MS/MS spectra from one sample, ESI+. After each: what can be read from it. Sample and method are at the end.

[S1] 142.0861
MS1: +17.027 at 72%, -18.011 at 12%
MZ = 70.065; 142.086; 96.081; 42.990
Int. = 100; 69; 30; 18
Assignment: Ion formula C7H12NO2+; adduct and structure open. (p = 0.99). RT = 18.3 min Collision energy 50.
Assigned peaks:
  70.065 C4H8N+ (C3H4O2 lost)
  96.081 C6H10N+ (CH2O2 lost)
  142.086 C7H12NO2+ (precursor)

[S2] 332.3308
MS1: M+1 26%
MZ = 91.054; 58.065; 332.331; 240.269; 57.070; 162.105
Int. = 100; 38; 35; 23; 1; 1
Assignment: Ion formula C23H42N+; adduct and structure open. Likely class: Benzene and substituted derivatives. (p = 1.00). RT = 18.3 min Collision energy 50.
Assigned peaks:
  58.065 C3H8N+
  91.054 C7H7+
  240.269 C16H34N+ (C7H8 lost)
  332.331 C23H42N+ (precursor)

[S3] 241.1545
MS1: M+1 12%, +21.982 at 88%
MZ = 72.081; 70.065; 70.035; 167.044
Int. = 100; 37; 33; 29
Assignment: Ion formula C12H21N2O3+; adduct and structure open. (p = 0.93). RT = 18.3 min Collision energy 50.
Assigned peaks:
  70.065 C4H8N+
  72.081 C4H10N+

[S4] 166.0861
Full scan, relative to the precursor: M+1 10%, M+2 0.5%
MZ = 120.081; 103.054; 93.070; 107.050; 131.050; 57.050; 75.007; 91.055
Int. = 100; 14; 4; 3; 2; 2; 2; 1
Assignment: Neutral formula C9H11NO2 ([M+H]+); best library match Phenylalanine, SMILES NC(Cc1ccccc1)C(=O)O. (Organic acids and derivatives / Carboxylic acids and derivatives). RT = 18.3 min Collision energy 50.
Assigned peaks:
  91.055 C7H7+ (C2H5NO2 lost)
  93.070 C7H9+ (C2H3NO2 lost)
  103.054 C8H7+ (CH5NO2 lost)
  107.050 C7H7O+ (C2H5NO lost)
  120.081 C8H10N+ (CH2O2 lost)
  131.050 C9H7O+ (H2O + NH3 lost)

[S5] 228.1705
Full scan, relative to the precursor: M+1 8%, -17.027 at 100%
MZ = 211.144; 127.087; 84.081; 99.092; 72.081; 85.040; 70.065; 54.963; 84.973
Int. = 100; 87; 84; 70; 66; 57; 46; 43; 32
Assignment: Ion formula C11H22N3O2+; adduct and structure open. (p = 0.97). RT = 18.4 min Collision energy 50.
Assigned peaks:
  70.065 C4H8N+
  72.081 C4H10N+
  84.081 C5H10N+
  85.040 C3H5N2O+
  99.092 C5H11N2+
  127.087 C6H11N2O+
  211.144 C11H19N2O2+ (NH3 lost)

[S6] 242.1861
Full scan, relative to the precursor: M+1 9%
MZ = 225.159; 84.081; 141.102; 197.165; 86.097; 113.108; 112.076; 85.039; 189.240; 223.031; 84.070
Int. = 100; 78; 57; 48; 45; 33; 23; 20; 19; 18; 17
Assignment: Likely formula C12H23N3O2 ([M+H]+, ion C12H24N3O2+). (p = 0.73). RT = 18.3 min Collision energy 50.
Assigned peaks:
  84.081 C5H10N+
  85.039 C3H5N2O+
  86.097 C5H12N+
  112.076 C6H10NO+
  113.108 C6H13N2+
  141.102 C7H13N2O+
  197.165 C11H21N2O+ (CH3NO lost)
  225.159 C12H21N2O2+ (NH3 lost)
Chance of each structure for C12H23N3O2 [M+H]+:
  0.34 3-(4-aminobutyl)-6-(2-methylpropyl)piperazine-2,5-dione, CC(C)CC1NC(=O)C(CCCCN)NC1=O
  0.12 3-(4-aminobutyl)-6-[(2S)-butan-2-yl]piperazine-2,5-dione, CCC(C)C1NC(=O)C(CCCCN)NC1=O (in silico)
  0.54 not listed

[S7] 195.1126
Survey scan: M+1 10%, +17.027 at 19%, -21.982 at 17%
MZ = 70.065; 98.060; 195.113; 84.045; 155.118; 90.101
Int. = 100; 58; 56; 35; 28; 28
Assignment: Ion formula C10H15N2O2+; adduct and structure open. (p = 0.98). RT = 18.3 min Collision energy 50.
Assigned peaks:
  70.065 C4H8N+
  84.045 C4H6NO+
  98.060 C5H8NO+ (C5H7NO lost)
  195.113 C10H15N2O2+ (precursor)

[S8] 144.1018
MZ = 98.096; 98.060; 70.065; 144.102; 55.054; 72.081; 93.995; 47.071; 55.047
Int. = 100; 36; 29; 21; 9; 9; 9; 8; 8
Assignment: Ion formula C7H14NO2+; adduct and structure open. (p = 1.00). RT = 18.3 min Collision energy 50.
Assigned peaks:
  55.054 C4H7+ (C3H7NO2 lost)
  70.065 C4H8N+ (C3H6O2 lost)
  72.081 C4H10N+ (C3H4O2 lost)
  98.060 C5H8NO+ (C2H6O lost)
  98.096 C6H12N+ (CH2O2 lost)
  144.102 C7H14NO2+ (precursor)

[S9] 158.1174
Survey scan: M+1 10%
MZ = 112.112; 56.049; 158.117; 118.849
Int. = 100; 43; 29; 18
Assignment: Ion formula C8H16NO2+; adduct and structure open. (p = 0.99). RT = 18.3 min Collision energy 50.
Assigned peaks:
  56.049 C3H6N+
  112.112 C7H14N+ (CH2O2 lost)
  158.117 C8H16NO2+ (precursor)

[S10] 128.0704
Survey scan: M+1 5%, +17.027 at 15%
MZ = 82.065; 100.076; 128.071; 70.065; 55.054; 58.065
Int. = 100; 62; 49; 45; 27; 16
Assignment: Likely formula C6H9NO2 ([M+H]+, ion C6H10NO2+). (p = 0.71). RT = 18.3 min Collision energy 50.
Assigned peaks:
  55.054 C4H7+ (C2H3NO2 lost)
  58.065 C3H8N+ (C3H2O2 lost)
  70.065 C4H8N+ (C2H2O2 lost)
  82.065 C5H8N+ (CH2O2 lost)
  100.076 C5H10NO+ (CO lost)
  128.071 C6H10NO2+ (precursor)

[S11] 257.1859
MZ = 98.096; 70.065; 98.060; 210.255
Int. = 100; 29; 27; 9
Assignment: Ion formula C13H25N2O3+; adduct and structure open. (p = 0.97). RT = 18.3 min Collision energy 50.
Assigned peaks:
  70.065 C4H8N+
  98.060 C5H8NO+
  98.096 C6H12N+

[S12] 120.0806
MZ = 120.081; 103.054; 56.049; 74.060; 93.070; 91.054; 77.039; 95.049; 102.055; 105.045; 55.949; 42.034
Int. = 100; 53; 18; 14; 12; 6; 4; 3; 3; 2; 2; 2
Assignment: Ion formula C8H10N+; adduct and structure open. May be an in-source fragment. (p = 1.00). RT = 18.4 min Collision energy 50.
Assigned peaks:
  56.049 C3H6N+ (C5H4 lost)
  77.039 C6H5+ (C2H5N lost)
  91.054 C7H7+ (CH3N lost)
  93.070 C7H9+ (HCN lost)
  103.054 C8H7+ (NH3 lost)
  120.081 C8H10N+ (precursor)

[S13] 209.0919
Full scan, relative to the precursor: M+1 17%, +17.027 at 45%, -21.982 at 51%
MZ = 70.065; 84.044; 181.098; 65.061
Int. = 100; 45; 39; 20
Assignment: Ion formula C10H13N2O3+; adduct and structure open. (p = 1.00). RT = 18.3 min Collision energy 50.
Assigned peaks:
  70.065 C4H8N+
  84.044 C4H6NO+
  181.098 C9H13N2O2+ (CO lost)
Chance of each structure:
  0.21 1,7-diazatricyclo[7.3.0.03,7]dodecane-2,6,8-trione, O=C1C2CCC(=O)N2C(=O)C2CCCN12 as [M+H]+
  0.10 Cyclo(Pro-Glu), O=C(O)CCC1NC(=O)C2CCCN2C1=O as [M+H-H2O]+
  0.06 PyroGlu-Pro, O=C1CCC(C(=O)N2CCCC2C(=O)O)N1 as [M+H-H2O]+
  0.63 not listed

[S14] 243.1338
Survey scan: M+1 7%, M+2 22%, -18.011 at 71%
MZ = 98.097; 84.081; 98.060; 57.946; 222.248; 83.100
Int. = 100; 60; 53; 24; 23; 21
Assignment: Ion formula C11H19N2O4+; adduct and structure open. (p = 0.98). RT = 18.3 min Collision energy 50.
Assigned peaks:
  84.081 C5H10N+
  98.060 C5H8NO+
  98.097 C6H12N+

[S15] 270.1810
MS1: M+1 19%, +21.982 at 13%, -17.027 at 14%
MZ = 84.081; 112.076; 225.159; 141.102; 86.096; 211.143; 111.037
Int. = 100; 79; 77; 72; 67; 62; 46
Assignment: Ion formula C13H24N3O3+; adduct and structure open. Likely class: Carboxylic acids and derivatives. (p = 0.94). RT = 18.3 min Collision energy 50.
Assigned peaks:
  84.081 C5H10N+
  86.096 C5H12N+
  112.076 C6H10NO+
  141.102 C7H13N2O+
  211.143 C11H19N2O2+ (C2H5NO lost)
  225.159 C12H21N2O2+ (CH3NO lost)

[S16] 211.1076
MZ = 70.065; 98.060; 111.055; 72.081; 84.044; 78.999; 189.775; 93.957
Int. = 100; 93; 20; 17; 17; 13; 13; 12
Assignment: Ion formula C10H15N2O3+; adduct and structure open. (p = 0.99). RT = 18.3 min Collision energy 50.
Assigned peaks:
  70.065 C4H8N+
  72.081 C4H10N+
  84.044 C4H6NO+
  98.060 C5H8NO+
  111.055 C5H7N2O+

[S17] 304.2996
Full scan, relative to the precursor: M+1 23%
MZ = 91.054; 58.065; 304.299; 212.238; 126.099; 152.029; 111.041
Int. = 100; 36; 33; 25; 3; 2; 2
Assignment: Ion formula C21H38N+; adduct and structure open. Likely class: Benzene and substituted derivatives. (p = 1.00). RT = 18.4 min Collision energy 50.
Assigned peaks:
  58.065 C3H8N+
  91.054 C7H7+
  212.238 C14H30N+ (C7H8 lost)
  304.299 C21H38N+ (precursor)

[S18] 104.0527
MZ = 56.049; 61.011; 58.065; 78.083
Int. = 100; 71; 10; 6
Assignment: Likely formula C4H9NS ([M+H]+, ion C4H10NS+). (p = 0.94). RT = 18.3 min Collision energy 50.
Assigned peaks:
  56.049 C3H6N+ (CH4S lost)
  58.065 C3H8N+ (CH2S lost)
  61.011 C2H5S+ (C2H5N lost)
Chance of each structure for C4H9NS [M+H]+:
  0.17 CSCCC=N (in silico)
  0.10 1-(methylsulfanylmethyl)aziridine, CSCN1CC1
  0.05 N-(methylsulfanylmethyl)ethenamine, C=CNCSC
  0.68 not listed

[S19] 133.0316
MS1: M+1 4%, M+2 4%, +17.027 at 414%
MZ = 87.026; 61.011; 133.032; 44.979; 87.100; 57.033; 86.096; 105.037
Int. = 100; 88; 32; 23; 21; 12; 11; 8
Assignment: Formula only (level 4): ion C5H9O2S+; adduct uncertain. RT = 18.3 min Collision energy 50.
Assigned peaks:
  44.979 CHS+ (C4H8O2 lost)
  57.033 C3H5O+ (C2H4OS lost)
  61.011 C2H5S+ (C3H4O2 lost)
  87.026 C4H7S+ (CH2O2 lost)
  105.037 C4H9OS+ (CO lost)
  133.032 C5H9O2S+ (precursor)

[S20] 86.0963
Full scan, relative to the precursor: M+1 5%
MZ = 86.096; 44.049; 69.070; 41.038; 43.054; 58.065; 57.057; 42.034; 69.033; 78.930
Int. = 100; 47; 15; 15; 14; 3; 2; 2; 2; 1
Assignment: Ion formula C5H12N+; adduct and structure open. May be an in-source fragment. (p = 1.00). RT = 18.3 min Collision energy 50.
Assigned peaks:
  41.038 C3H5+ (C2H7N lost)
  42.034 C2H4N+ (C3H8 lost)
  43.054 C3H7+ (C2H5N lost)
  44.049 C2H6N+ (C3H6 lost)
  58.065 C3H8N+ (C2H4 lost)
  69.070 C5H9+ (NH3 lost)
  86.096 C5H12N+ (precursor)

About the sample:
Organism: Escherichia coli
MS platform: Thermo Orbitrap Exploris 240
Strain: clinical isolate
Time: 4 h
Material: culture supernatant
Dose: 4x MIC
Title: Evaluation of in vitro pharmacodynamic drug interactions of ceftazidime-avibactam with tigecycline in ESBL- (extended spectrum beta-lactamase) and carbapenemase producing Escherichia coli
